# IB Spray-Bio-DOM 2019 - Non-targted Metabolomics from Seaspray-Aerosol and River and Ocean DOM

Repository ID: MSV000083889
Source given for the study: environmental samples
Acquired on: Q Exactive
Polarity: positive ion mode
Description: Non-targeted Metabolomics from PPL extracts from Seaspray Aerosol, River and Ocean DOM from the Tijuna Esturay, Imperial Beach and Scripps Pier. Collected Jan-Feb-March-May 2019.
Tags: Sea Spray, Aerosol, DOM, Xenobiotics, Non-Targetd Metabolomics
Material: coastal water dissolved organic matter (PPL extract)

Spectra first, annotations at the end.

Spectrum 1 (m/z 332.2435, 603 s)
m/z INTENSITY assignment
91.054 999 C7H7+
187.148 688 C14H19+
205.159 677 C14H21O+
237.185 665 C15H25O2+ (C2H9NO3 lost)
240.269 591
95.086 253 C7H11+
121.101 200 C9H13+
81.070 173 C6H9+
109.101 144 C8H13+
189.164 122 C14H21+
251.164 97 C15H23O3+ (C2H11NO2 lost)
207.175 91 C14H23O+
283.191 89 C16H27O4+ (CH7NO lost)
119.086 85 C9H11+
Spectrum 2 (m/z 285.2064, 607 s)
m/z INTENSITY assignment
235.170 999 C15H23O2+ (CH6O2 lost)
207.175 162 C14H23O+ (C2H6O3 lost)
189.164 139 C14H21+ (C2H8O4 lost)
95.086 99 C7H11+
271.191 99 C15H27O4+ (CH2 lost)
253.180 99 C15H25O3+ (CH4O lost)
199.148 93 C15H19+ (CH10O4 lost)
217.159 92 C15H21O+ (CH8O3 lost)
109.101 70 C8H13+
133.101 69
239.201 68 C15H27O2+ (CH2O2 lost)
137.096 64 C9H13O+
81.070 60 C6H9+
123.081 57 C8H11O+
Spectrum 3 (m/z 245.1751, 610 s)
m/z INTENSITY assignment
135.117 999 C10H15+
231.159 748 C12H23O4+ (CH2 lost)
153.127 734 C10H17O+ (C3H8O3 lost)
163.112 235 C11H15O+ (C2H10O3 lost)
97.065 205 C6H9O+
107.085 193 C8H11+
93.070 161 C7H9+
95.085 128 C7H11+
81.070 120 C6H9+
121.101 119 C9H13+
145.101 112 C11H13+
79.054 88 C6H7+
83.086 76 C6H11+
185.154 75 C11H21O2+ (C2H4O2 lost)
Spectrum 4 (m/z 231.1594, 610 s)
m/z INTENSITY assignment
135.117 999 C10H15+ (C2H8O4 lost)
153.127 692 C10H17O+ (C2H6O3 lost)
231.159 443 C12H23O4+ precursor
163.112 211 C11H15O+ (CH8O3 lost)
97.065 210 C6H9O+
107.086 200 C8H11+
93.070 169 C7H9+
95.086 126 C7H11+
81.070 119 C6H9+
121.101 112 C9H13+
145.101 109 C11H13+ (CH10O4 lost)
79.054 87 C6H7+
83.086 76 C6H11+
111.117 68 C8H15+
Spectrum 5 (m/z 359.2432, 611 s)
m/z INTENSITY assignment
203.128 999 C10H19O4+
125.096 957 C8H13O+
97.101 574 C7H13+
189.112 362 C9H17O4+
107.086 281 C8H11+
153.091 276 C9H13O2+
135.081 251 C9H11O+
139.112 233 C9H15O+
83.086 195 C6H11+
81.070 176 C6H9+
121.101 167 C9H13+
93.070 146 C7H9+
95.086 129 C7H11+
157.122 122 C9H17O2+
Spectrum 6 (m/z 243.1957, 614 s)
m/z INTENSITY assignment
229.180 999 C13H25O3+ (CH2 lost)
95.086 762 C7H11+
109.101 606 C8H13+
83.086 421 C6H11+
81.070 357 C6H9+
165.164 264 C12H21+ (C2H6O3 lost)
175.148 261 C13H19+ (CH8O3 lost)
135.117 144
97.101 121 C7H13+
123.117 120 C9H15+
93.070 91 C7H9+
111.080 77 C7H11O+
133.101 73
183.174 73 C12H23O+ (C2H4O2 lost)
Spectrum 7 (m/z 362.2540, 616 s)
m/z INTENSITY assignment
189.112 999 C9H17O4+
139.112 188 C9H15O+
83.086 181 C6H11+
111.081 178 C7H11O+
139.075 135 C8H11O2+
157.086 123 C8H13O3+
175.097 54 C8H15O4+
143.107 53 C8H15O2+
171.102 43 C9H15O3+
Spectrum 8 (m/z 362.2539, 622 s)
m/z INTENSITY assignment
189.112 999 C9H17O4+
203.128 604 C10H19O4+
83.086 368 C6H11+
125.096 360 C8H13O+
111.080 357 C7H11O+
139.075 222 C8H11O2+
157.086 210 C8H13O3+
97.101 192 C7H13+
143.107 146 C8H15O2+
331.212 81 C17H31O6+ (CH5N lost)
153.091 80 C9H13O2+
135.080 77 C9H11O+
107.086 75 C8H11+
171.101 74 C9H15O3+
Spectrum 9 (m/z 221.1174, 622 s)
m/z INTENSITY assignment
161.096 999 C11H13O+ (C2H4O2 lost)
165.055 578 C9H9O3+ (C4H8 lost)
221.117 540 C13H17O3+ precursor
179.107 472 C11H15O2+ (C2H2O lost)
175.112 234 C12H15O+ (CH2O2 lost)
203.107 225 C13H15O2+ (H2O lost)
137.060 100 C8H9O2+ (C5H8O lost)
133.101 42
Spectrum 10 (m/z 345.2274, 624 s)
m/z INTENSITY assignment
189.112 999 C9H17O4+
111.081 813 C7H11O+
83.086 760 C6H11+
125.096 587 C8H13O+
203.128 553 C10H19O4+
97.101 408 C7H13+
143.070 400 C7H11O3+
139.076 339 C8H11O2+
157.086 333 C8H13O3+
107.086 263 C8H11+
95.086 252 C7H11+
81.070 221 C6H9+
121.101 206 C9H13+
109.101 188 C8H13+
Spectrum 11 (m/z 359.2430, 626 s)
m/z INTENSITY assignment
203.128 999 C10H19O4+
125.096 548 C8H13O+
97.101 339 C7H13+
139.112 256 C9H15O+
107.086 153 C8H11+
153.091 143 C9H13O2+
135.080 140 C9H11O+
157.122 85 C9H17O2+
83.086 74 C6H11+
189.112 69 C9H17O4+
93.070 56 C7H9+
185.117 50 C10H17O3+
81.070 48 C6H9+
171.102 44 C9H15O3+
Spectrum 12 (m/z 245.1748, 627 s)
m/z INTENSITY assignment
149.133 999 C11H17+ (C2H8O4 lost)
245.175 617 C13H25O4+ precursor
167.143 565 C11H19O+ (C2H6O3 lost)
83.086 242 C6H11+
159.117 231 C12H15+ (CH10O4 lost)
93.070 228 C7H9+
81.070 223 C6H9+
107.086 187 C8H11+
177.127 169 C12H17O+ (CH8O3 lost)
121.101 141 C9H13+
97.065 140 C6H9O+
95.086 128 C7H11+
111.080 122 C7H11O+
135.117 116 C10H15+
Spectrum 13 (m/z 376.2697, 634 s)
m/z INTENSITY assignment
203.128 999 C10H19O4+
125.096 592 C8H13O+
97.101 310 C7H13+
153.091 155 C9H13O2+
135.080 141 C9H11O+
107.086 135 C8H11+
189.112 127 C9H17O4+
157.122 97 C9H17O2+
83.086 96 C6H11+
345.227 80 C18H33O6+ (CH5N lost)
185.117 59 C10H17O3+
111.080 46 C7H11O+
Spectrum 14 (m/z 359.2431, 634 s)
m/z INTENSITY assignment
125.096 999 C8H13O+
203.128 989 C10H19O4+
97.101 620 C7H13+
107.086 262 C8H11+
83.086 228 C6H11+
135.080 226 C9H11O+
153.091 223 C9H13O2+
189.112 142 C9H17O4+
157.122 133 C9H17O2+
111.080 100 C7H11O+
93.070 67 C7H9+
79.054 65 C6H7+
81.070 61 C6H9+
171.102 57 C9H15O3+
Spectrum 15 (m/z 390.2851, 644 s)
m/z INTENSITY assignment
203.128 999 C10H19O4+
125.096 554 C8H13O+
97.101 289 C7H13+
153.091 164 C9H13O2+
135.080 145 C9H11O+
107.086 136 C8H11+
139.112 120 C9H15O+
359.243 101 C19H35O6+ (CH5N lost)
189.112 98 C9H17O4+
83.086 78 C6H11+
157.122 78 C9H17O2+
217.144 63 C11H21O4+
185.117 59 C10H17O3+
121.101 49 C9H13+
Spectrum 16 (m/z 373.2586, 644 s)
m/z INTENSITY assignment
203.128 999 C10H19O4+
125.096 943 C8H13O+
97.101 590 C7H13+
107.086 280 C8H11+
153.091 271 C9H13O2+
135.081 245 C9H11O+
83.086 213 C6H11+
139.112 193 C9H15O+
189.112 158 C9H17O4+
93.070 116 C7H9+
81.070 115 C6H9+
157.122 111 C9H17O2+
121.101 108 C9H13+
111.080 86 C7H11O+
Spectrum 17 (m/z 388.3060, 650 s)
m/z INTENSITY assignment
307.227 999 C19H31O3+ (C2H11NO2 lost)
289.216 677 C19H29O2+ (C2H13NO3 lost)
293.248 599 C19H33O2+ (C2H9NO3 lost)
339.253 451 C20H35O4+ (CH7NO lost)
95.086 413 C7H11+
81.070 401 C6H9+
109.101 321 C8H13+
261.222 315 C18H29O+
121.101 203 C9H13+
135.117 194 C10H15+
123.117 189 C9H15+
243.211 174 C18H27+
147.117 154 C11H15+
161.133 153 C12H17+
Spectrum 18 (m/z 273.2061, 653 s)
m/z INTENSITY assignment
177.164 999 C13H21+ (C2H8O4 lost)
273.207 810 C15H29O4+ precursor
121.101 744 C9H13+
95.086 720 C7H11+
195.174 648 C13H23O+ (C2H6O3 lost)
187.148 472 C14H19+ (CH10O4 lost)
81.070 430 C6H9+
107.086 340 C8H11+
97.101 327 C7H13+
109.101 304 C8H13+
135.117 280 C10H15+
83.086 278 C6H11+
93.070 230 C7H9+
97.065 184 C6H9O+
Spectrum 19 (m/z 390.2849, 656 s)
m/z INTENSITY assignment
203.128 999 C10H19O4+
139.112 506 C9H15O+
125.096 351 C8H13O+
171.138 284 C10H19O2+
97.101 214 C7H13+
153.091 106 C9H13O2+
121.101 106 C9H13+
135.081 90 C9H11O+
107.086 88 C8H11+
81.070 77 C6H9+
189.112 71 C9H17O4+
93.070 60 C7H9+
185.117 51 C10H17O3+
111.117 50 C8H15+
Spectrum 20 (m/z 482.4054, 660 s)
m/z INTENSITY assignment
89.060 999
133.086 650
283.176 368 C12H27O7+
177.112 205
85.101 195 C6H13+
465.379 163 C25H53O7+ (NH3 lost)
227.201 104 C14H27O2+
117.091 82 C6H13O2+
113.132 50 C8H17+
239.149 42 C10H23O6+

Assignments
1 (332.2435): Ion formula C17H34NO5+; adduct and structure open. (p = 1.00)
2 (285.2064): Ion C16H29O4+, likely [M+H]+ of C16H28O4; structure open.
3 (245.1751): Ion C13H25O4+, likely [M+H]+ of C13H24O4; structure open. Class: Fatty Acyls. (p = 1.00).
Chance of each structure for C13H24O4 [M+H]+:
  Dimethyl undecanedioate, COC(=O)CCCCCCCCCC(=O)OC (14%)
  12-methoxy-12-oxododecanoic acid, COC(=O)CCCCCCCCCCC(=O)O (4%)
  none of these (82%)
4 (231.1594): Ion formula C12H23O4+; adduct and structure open.
5 (359.2432): Ion C19H35O6+, likely [M+H]+ of C19H34O6; structure open. Class: Fatty Acyls.
6 (243.1957): Ion C14H27O3+, likely [M+H]+ of C14H26O3; structure open. (p = 0.98).
Chance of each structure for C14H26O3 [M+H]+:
  methyl 11-oxotridecanoate, CCC(=O)CCCCCCCCCC(=O)OC (14%)
  none of these (86%)
7 (362.2540): Ion C18H36NO6+, likely [M+NH4]+ of C18H32O6; structure open. (p = 0.92)
8 (362.2539): Ion C18H36NO6+, likely [M+NH4]+ of C18H32O6; structure open. Class: Fatty Acyls. (p = 0.75)
9 (221.1174): Ion formula C13H17O3+; adduct and structure open.
10 (345.2274): Ion C18H33O6+, likely [M+H]+ of C18H32O6; structure open.
11 (359.2430): Ion C19H35O6+, likely [M+H]+ of C19H34O6; structure open. (p = 0.99)
12 (245.1748): Ion formula C13H25O4+; adduct and structure open. (p = 1.00)
13 (376.2697): Ion C19H38NO6+, likely [M+NH4]+ of C19H34O6; structure open. (p = 0.99).
Chance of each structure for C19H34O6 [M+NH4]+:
  COC(=O)CCCCCCCC(=O)OCCCCCCCCC(=O)O (in silico) (12%)
  CCCCCCC(CC(=O)O)OC(=O)CCCCCCCCC(=O)O (in silico) (3%)
  O=C(O)CCCCCCCCOC(=O)CCCCCCCCC(=O)O (in silico) (3%)
  none of these (82%)
14 (359.2431): Ion C19H35O6+, likely [M+H]+ of C19H34O6; structure open. Class: Fatty Acyls. (p = 0.99)
15 (390.2851): Ion formula C20H40NO6+; adduct and structure open. Class: Fatty Acyls.
16 (373.2586): Ion C20H37O6+, likely [M+H]+ of C20H36O6; structure open. Class: Fatty Acyls. (p = 0.79)
17 (388.3060): Ion formula C21H42NO5+; adduct and structure open.
18 (273.2061): Ion C15H29O4+, likely [M+H]+ of C15H28O4; structure open. Class: Fatty Acyls. (p = 0.95).
Chance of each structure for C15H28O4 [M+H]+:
  14-methoxy-14-oxotetradecanoic acid, COC(=O)CCCCCCCCCCCCC(=O)O (43%)
  Pentadecanedioic acid, O=C(O)CCCCCCCCCCCCCC(=O)O (6%)
  none of these (51%)
19 (390.2849): Ion C20H40NO6+, likely [M+NH4]+ of C20H36O6; structure open. Class: Fatty Acyls.
20 (482.4054): Ion C25H56NO7+, likely [M+NH4]+ of C25H52O7; structure open. Class: Organooxygen compounds.
Chance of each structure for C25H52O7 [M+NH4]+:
  CCCCCCCCCCCCCOCCOCCOCCOCCOCCOCCO (30%)
  CC(C)CCCCCCCCCCOCCOCCOCCOCCOCCOCCO (12%)
  none of these (58%)
